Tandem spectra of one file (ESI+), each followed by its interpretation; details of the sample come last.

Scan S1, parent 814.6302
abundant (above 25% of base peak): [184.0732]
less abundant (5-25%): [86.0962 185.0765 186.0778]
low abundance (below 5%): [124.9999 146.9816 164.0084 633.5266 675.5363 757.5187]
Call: Ion C46H89NO8P+, likely [M+H]+ of C46H88NO8P; structure open. Class: Glycerophospholipids. RT 1621 s.
Annotated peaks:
- 184.0732 C5H15NO4P+
- 86.0962 C5H12N+

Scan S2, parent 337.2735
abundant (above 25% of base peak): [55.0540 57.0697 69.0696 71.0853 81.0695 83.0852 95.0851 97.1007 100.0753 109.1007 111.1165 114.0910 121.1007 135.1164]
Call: Composition C21H37O3+; not identified further. May be an in-source fragment. RT 1621 s.
Annotated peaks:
- 135.1164 C10H15+
- 121.1007 C9H13+
- 111.1165 C8H15+
- 109.1007 C8H13+
- 97.1007 C7H13+
- 95.0851 C7H11+
- 83.0852 C6H11+
- 81.0695 C6H9+
- 71.0853 C5H11+
- 69.0696 C5H9+
- 57.0697 C4H9+
- 55.0540 C4H7+

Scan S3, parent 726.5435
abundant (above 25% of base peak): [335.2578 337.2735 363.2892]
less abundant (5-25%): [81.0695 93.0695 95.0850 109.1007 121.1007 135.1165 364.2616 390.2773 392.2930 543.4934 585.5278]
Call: Ion C41H77NO7P+, likely [M+H]+ of C41H76NO7P; structure open. Class: Glycerophospholipids. RT 1625 s.
Annotated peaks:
- 392.2930 C27H38NO+
- 390.2773 C27H36NO+
- 364.2616 C25H34NO+
- 363.2892 C23H39O3+
- 337.2735 C21H37O3+
- 335.2578 C21H35O3+
- 135.1165 C10H15+
- 121.1007 C9H13+
- 109.1007 C8H13+
- 95.0850 C7H11+
- 93.0695 C7H9+
- 81.0695 C6H9+

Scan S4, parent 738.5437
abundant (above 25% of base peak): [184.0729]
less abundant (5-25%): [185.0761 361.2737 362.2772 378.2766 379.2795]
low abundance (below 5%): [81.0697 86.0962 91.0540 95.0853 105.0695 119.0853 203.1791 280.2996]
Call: ether phosphatidylcholine; PC O-34:5; C42H76NO7P; [M+H]+. RT 1627 s.
Annotated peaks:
- 361.2737 C23H37O3+
- 203.1791 C15H23+
- 184.0729 C5H15NO4P+
- 119.0853 C9H11+
- 95.0853 C7H11+

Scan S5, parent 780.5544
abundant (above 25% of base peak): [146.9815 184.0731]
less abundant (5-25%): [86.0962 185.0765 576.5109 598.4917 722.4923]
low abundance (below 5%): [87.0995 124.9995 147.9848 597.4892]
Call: Ion C44H79NO8P+, likely [M+H]+ of C44H78NO8P; structure open. RT 1627 s.
Annotated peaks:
- 598.4917 C39H66O4+•
- 184.0731 C5H15NO4P+
- 86.0962 C5H12N+

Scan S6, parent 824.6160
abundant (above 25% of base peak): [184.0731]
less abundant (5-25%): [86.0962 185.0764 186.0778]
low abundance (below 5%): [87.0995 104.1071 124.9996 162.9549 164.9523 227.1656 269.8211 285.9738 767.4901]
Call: Composition C47H87NO8P+; not identified further. Class: Glycerophospholipids. RT 1627 s.
Annotated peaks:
- 184.0731 C5H15NO4P+
- 86.0962 C5H12N+

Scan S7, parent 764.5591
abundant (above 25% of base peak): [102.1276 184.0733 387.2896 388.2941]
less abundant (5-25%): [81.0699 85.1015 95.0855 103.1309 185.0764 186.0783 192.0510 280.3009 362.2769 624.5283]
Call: Lipid: PC O-36:6 (C44H78NO7P, [M+H]+). RT 1628 s.
Annotated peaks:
- 387.2896 C25H39O3+
- 184.0733 C5H15NO4P+
- 102.1276 C6H16N+
- 95.0855 C7H11+
- 85.1015 C6H13+
- 81.0699 C6H9+

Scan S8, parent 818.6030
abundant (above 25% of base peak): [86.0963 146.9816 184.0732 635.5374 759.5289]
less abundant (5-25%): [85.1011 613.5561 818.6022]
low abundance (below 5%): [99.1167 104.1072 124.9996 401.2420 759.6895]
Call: Composition C46H86NNaO7P+; not identified further. Class: Glycerophospholipids. RT 1629 s.
Annotated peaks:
- 818.6022 C46H86NNaO7P+ precursor
- 759.5289 C43H77NaO7P+ loss of C3H9N
- 146.9816 C2H5NaO4P+
- 86.0963 C5H12N+
- 85.1011 C6H13+

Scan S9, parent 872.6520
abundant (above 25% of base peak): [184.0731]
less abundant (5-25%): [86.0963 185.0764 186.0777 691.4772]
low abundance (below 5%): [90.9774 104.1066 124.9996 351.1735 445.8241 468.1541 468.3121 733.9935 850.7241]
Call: Level 3: PC O-44:8 | C52H90NO7P | [M+H]+. Sum composition; the individual chains are not resolved. RT 1637 s.
Annotated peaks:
- 351.1735 C26H23O+
- 184.0731 C5H15NO4P+
- 124.9996 C2H6O4P+
- 86.0963 C5H12N+

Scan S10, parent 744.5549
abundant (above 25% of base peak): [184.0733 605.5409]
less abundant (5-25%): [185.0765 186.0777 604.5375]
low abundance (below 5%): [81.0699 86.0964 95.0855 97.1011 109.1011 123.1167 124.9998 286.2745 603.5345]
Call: Composition C41H79NO8P+; not identified further. RT 1643 s.
Annotated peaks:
- 184.0733 C5H15NO4P+

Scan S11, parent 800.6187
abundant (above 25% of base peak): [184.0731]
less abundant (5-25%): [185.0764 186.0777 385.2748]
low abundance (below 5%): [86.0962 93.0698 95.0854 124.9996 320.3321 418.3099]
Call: Composition C45H87NO8P+; not identified further. RT 1644 s.
Annotated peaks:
- 385.2748 C28H35N+•
- 184.0731 C5H15NO4P+
- 86.0962 C5H12N+

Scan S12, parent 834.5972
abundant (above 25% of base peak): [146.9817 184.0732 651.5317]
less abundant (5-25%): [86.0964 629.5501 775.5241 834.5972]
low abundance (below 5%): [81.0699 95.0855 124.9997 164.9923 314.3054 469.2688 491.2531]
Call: Composition C46H86NNaO8P+; not identified further. RT 1644 s.
Annotated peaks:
- 834.5972 C46H86NNaO8P+ precursor
- 775.5241 C43H77NaO8P+ loss of C3H9N
- 629.5501 C41H73O4+
- 146.9817 C2H5NaO4P+
- 86.0964 C5H12N+

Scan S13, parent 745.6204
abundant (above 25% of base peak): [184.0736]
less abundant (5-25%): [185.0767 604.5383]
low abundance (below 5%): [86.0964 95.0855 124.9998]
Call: Fragments are those of a sphingomyelin. Mass fits SM 37:1;O2, C42H85N2O6P, as [M+H]+. RT 1646 s.
Annotated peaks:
- 184.0736 C5H15NO4P+

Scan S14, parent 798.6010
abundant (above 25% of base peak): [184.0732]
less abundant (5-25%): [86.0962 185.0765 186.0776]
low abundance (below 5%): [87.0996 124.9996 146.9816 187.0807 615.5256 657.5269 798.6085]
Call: Best ion formula, uncertain: C45H85NO8P+. RT 1646 s.
Annotated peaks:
- 184.0732 C5H15NO4P+
- 86.0962 C5H12N+

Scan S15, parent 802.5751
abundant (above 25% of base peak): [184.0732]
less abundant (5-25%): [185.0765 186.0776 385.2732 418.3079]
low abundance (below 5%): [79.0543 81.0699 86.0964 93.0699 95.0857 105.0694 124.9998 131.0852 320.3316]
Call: Best ion formula, uncertain: C47H81NO7P+. RT 1646 s.
Annotated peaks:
- 385.2732 C25H37O3+
- 184.0732 C5H15NO4P+
- 86.0964 C5H12N+

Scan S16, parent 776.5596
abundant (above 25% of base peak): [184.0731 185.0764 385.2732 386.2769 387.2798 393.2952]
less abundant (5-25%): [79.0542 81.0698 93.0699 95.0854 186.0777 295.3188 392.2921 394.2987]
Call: Composition C45H79NO7P+; not identified further. RT 1647 s.
Annotated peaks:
- 392.2921 C20H43NO4P+
- 385.2732 C25H37O3+
- 184.0731 C5H15NO4P+
- 95.0854 C7H11+
- 93.0699 C7H9+
- 81.0698 C6H9+
- 79.0542 C6H7+

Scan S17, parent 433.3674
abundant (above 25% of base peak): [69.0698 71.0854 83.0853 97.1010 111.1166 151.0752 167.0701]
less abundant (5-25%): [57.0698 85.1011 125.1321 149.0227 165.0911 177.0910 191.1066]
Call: Composition C28H49O3+; not identified further. RT 1649 s.
Annotated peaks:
- 191.1066 C12H15O2+
- 177.0910 C11H13O2+
- 167.0701 C9H11O3+
- 165.0911 C10H13O2+
- 151.0752 C9H11O2+
- 125.1321 C9H17+
- 111.1166 C8H15+
- 97.1010 C7H13+
- 85.1011 C6H13+
- 83.0853 C6H11+
- 71.0854 C5H11+
- 69.0698 C5H9+
- 57.0698 C4H9+
Structure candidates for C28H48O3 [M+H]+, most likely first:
- Cc1c(C)c2c(c(O)c1O)CCC(C)(CCCC(C)CCCC(C)CCCC(C)C)O2: 0.24
- CC1=C(C)C2(O)OC(C)(CCCC(C)CCCC(C)CCCC(C)C)CCC2=CC1=O: 0.12
- Cc1cc(O)c(CO)c2c1OC(C)(CCCC(C)CCCC(C)CCCC(C)C)CC2: 0.09
- beta-Tocopheryl quinone, CC1=CC(=O)C(C)=C(CCC(C)(O)CCCC(C)CCCC(C)CCCC(C)C)C1=O: 0.04
- COc1cc2c(c(C)c1O)OC(C)(CCCC(C)CCCC(C)CCCC(C)C)CC2: 0.03
- not listed: 0.48

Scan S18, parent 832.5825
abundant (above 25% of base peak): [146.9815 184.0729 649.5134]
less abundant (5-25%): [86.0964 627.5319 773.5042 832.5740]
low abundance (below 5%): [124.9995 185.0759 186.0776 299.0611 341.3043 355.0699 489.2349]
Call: Composition C46H84NNaO8P+; not identified further. Class: Glycerophospholipids. RT 1652 s.
Annotated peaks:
- 832.5740 C46H84NNaO8P+ precursor
- 773.5042 C43H75NaO8P+ loss of C3H9N
- 341.3043 C21H41O3+
- 146.9815 C2H5NaO4P+
- 86.0964 C5H12N+

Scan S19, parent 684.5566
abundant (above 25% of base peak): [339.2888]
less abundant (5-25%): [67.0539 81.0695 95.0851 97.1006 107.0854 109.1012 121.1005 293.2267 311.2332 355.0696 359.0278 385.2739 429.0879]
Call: Ion C43H74NO5+, likely [M+NH4]+ of C43H70O5; structure open. RT 1652 s.
Annotated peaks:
- 385.2739 C25H37O3+
- 339.2888 C21H39O3+
- 293.2267 C22H29+
- 121.1005 C9H13+
- 109.1012 C8H13+
- 107.0854 C8H11+
- 97.1006 C7H13+
- 95.0851 C7H11+
- 81.0695 C6H9+
- 67.0539 C5H7+

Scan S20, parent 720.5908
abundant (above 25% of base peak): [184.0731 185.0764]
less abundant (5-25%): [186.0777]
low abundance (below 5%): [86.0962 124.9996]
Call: Level 3: PC O-32:0 | C40H82NO7P | [M+H]+. Sum composition; the individual chains are not resolved. RT 1653 s.
Annotated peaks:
- 184.0731 C5H15NO4P+

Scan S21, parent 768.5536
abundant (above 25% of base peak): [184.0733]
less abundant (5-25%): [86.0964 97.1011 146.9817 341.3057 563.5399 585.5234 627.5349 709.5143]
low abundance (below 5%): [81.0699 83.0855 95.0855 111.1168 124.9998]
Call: Composition C43H79NO8P+; not identified further. Class: Glycerophospholipids. RT 1658 s.
Annotated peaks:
- 709.5143 C41H74O7P+ loss of C2H5NO
- 627.5349 C41H71O4+
- 585.5234 C39H69O3+
- 563.5399 C37H71O3+
- 184.0733 C5H15NO4P+
- 97.1011 C7H13+
- 86.0964 C5H12N+
- 83.0855 C6H11+

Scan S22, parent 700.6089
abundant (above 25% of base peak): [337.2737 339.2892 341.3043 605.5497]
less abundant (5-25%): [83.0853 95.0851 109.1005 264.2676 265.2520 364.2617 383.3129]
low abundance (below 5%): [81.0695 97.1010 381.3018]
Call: Composition C41H82NO7+; not identified further. RT 1658 s.
Annotated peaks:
- 605.5497 C39H73O4+ loss of C2H9NO3
- 341.3043 C21H41O3+
- 339.2892 C21H39O3+
- 337.2737 C21H37O3+
- 265.2520 C18H33O+
- 264.2676 C18H34N+
- 109.1005 C8H13+
- 95.0851 C7H11+
- 83.0853 C6H11+

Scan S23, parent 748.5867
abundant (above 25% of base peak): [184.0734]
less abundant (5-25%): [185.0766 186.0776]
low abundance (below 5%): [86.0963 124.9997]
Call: phosphatidylcholine; PC 33:0; C41H82NO8P; [M+H]+. RT 1664 s.
Annotated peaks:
- 184.0734 C5H15NO4P+

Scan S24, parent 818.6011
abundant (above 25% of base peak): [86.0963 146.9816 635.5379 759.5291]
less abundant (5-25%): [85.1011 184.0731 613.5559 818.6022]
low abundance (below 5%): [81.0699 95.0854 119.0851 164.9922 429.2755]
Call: Ion C46H86NNaO7P+, likely [M+Na]+ of C46H86NO7P; structure open. Class: Glycerophospholipids. RT 1668 s.
Annotated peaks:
- 818.6022 C46H86NNaO7P+ precursor
- 759.5291 C43H77NaO7P+ loss of C3H9N
- 146.9816 C2H5NaO4P+
- 86.0963 C5H12N+
- 85.1011 C6H13+

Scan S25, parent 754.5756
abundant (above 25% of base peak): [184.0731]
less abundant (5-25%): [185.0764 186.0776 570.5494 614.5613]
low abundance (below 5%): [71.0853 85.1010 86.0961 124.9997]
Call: The ion is best explained as C43H81NO7P+. RT 1668 s.
Annotated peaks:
- 614.5613 C37H77NO3P+
- 184.0731 C5H15NO4P+

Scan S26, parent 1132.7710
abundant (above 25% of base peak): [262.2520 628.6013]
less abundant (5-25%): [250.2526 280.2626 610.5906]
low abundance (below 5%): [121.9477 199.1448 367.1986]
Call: Ion C60H110NO18+, likely [M+H]+ of C60H109NO18; structure open. RT 1671 s.
Annotated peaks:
- 628.6013 C42H78NO2+
- 280.2626 C18H34NO+
- 262.2520 C18H32N+
- 250.2526 C17H32N+
Structure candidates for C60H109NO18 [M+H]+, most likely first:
- CCCCCCCCC=CCCCCCCCCCCCCCC(=O)NC(COC1OC(CO)C(OC2OC(CO)C(OC3OC(CO)C(O)C(O)C3O)C(O)C2O)C(O)C1O)C(O)C=CCCC=CCCCCCCCCC (in silico): 0.14
- not listed: 0.86

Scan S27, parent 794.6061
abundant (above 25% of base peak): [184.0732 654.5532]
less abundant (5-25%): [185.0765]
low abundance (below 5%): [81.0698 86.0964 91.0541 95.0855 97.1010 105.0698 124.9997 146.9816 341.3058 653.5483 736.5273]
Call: Lipid: PC O-38:5 (C46H84NO7P, [M+H]+). RT 1672 s.
Annotated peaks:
- 184.0732 C5H15NO4P+
- 86.0964 C5H12N+

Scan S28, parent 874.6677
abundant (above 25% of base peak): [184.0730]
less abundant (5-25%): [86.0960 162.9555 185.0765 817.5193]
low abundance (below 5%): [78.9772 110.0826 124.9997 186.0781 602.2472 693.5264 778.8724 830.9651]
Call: ether phosphatidylcholine; PC O-44:7; C52H92NO7P; [M+H]+. RT 1675 s.
Annotated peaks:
- 184.0730 C5H15NO4P+
- 86.0960 C5H12N+

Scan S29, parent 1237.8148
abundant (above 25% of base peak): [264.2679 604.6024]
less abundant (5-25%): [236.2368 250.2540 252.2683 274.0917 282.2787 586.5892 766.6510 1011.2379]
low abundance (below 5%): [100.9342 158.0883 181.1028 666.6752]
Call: Ion C63H117N2O21+, likely [M+H]+ of C63H116N2O21; structure open. RT 1676 s.
Annotated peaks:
- 766.6510 C46H88NO7+
- 282.2787 C18H36NO+
- 274.0917 C11H16NO7+
- 264.2679 C18H34N+
- 252.2683 C17H34N+
- 236.2368 C16H30N+
Structure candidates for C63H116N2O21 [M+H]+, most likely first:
- GM3 d18:1/22:0, CCCCCCCCCCCCCC=CC(O)C(COC1OC(CO)C(OC2OC(CO)C(O)C(OC3(C(=O)O)CC(O)C(NC(C)=O)C(C(O)C(O)CO)O3)C2O)C(O)C1O)NC(=O)CCCCCCCCCCCCCCCCCCCCC: 0.45
- not listed: 0.55

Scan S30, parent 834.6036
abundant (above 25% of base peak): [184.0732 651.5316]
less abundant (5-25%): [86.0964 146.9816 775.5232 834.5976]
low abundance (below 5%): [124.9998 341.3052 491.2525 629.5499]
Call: Lipid PC 40:6 (C48H84NO8P, [M+H]+); chains and positions are not fixed. RT 1678 s.
Annotated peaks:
- 834.5976 C48H85NO8P+ precursor
- 775.5232 C45H76O8P+ loss of C3H9N
- 629.5499 C41H73O4+
- 184.0732 C5H15NO4P+
- 86.0964 C5H12N+

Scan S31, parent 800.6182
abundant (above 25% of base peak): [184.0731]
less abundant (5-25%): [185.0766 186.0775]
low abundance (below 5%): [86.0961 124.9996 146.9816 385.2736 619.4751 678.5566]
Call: Ion C45H87NO8P+, likely [M+H]+ of C45H86NO8P; structure open. RT 1680 s.
Annotated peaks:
- 184.0731 C5H15NO4P+
- 86.0961 C5H12N+

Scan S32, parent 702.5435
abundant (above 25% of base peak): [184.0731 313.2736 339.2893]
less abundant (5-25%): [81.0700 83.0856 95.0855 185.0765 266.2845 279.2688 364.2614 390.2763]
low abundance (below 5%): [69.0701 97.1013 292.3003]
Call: Composition C39H77NO7P+; not identified further. RT 1683 s.
Annotated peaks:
- 390.2763 C20H41NO4P+
- 339.2893 C21H39O3+
- 313.2736 C19H37O3+
- 266.2845 C18H36N+
- 184.0731 C5H15NO4P+
- 97.1013 C7H13+
- 95.0855 C7H11+
- 83.0856 C6H11+
- 81.0700 C6H9+
- 69.0701 C5H9+

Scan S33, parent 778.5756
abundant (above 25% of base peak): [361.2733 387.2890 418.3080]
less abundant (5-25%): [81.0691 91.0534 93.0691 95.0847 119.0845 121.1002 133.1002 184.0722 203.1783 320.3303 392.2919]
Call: Composition C45H81NO7P+; not identified further. Class: Glycerophospholipids. RT 1684 s.
Annotated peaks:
- 392.2919 C20H43NO4P+
- 387.2890 C25H39O3+
- 361.2733 C23H37O3+
- 320.3303 C22H42N+
- 203.1783 C15H23+
- 184.0722 C5H15NO4P+
- 133.1002 C10H13+
- 121.1002 C9H13+
- 119.0845 C9H11+
- 95.0847 C7H11+
- 93.0691 C7H9+
- 91.0534 C7H7+
- 81.0691 C6H9+

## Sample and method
Species: Homo sapiens
MS platform: Orbitrap Eclipse
Material: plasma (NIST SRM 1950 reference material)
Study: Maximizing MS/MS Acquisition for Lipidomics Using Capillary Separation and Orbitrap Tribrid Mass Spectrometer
Tags: lipidomics, nanoLC, tribrid instrument
Repository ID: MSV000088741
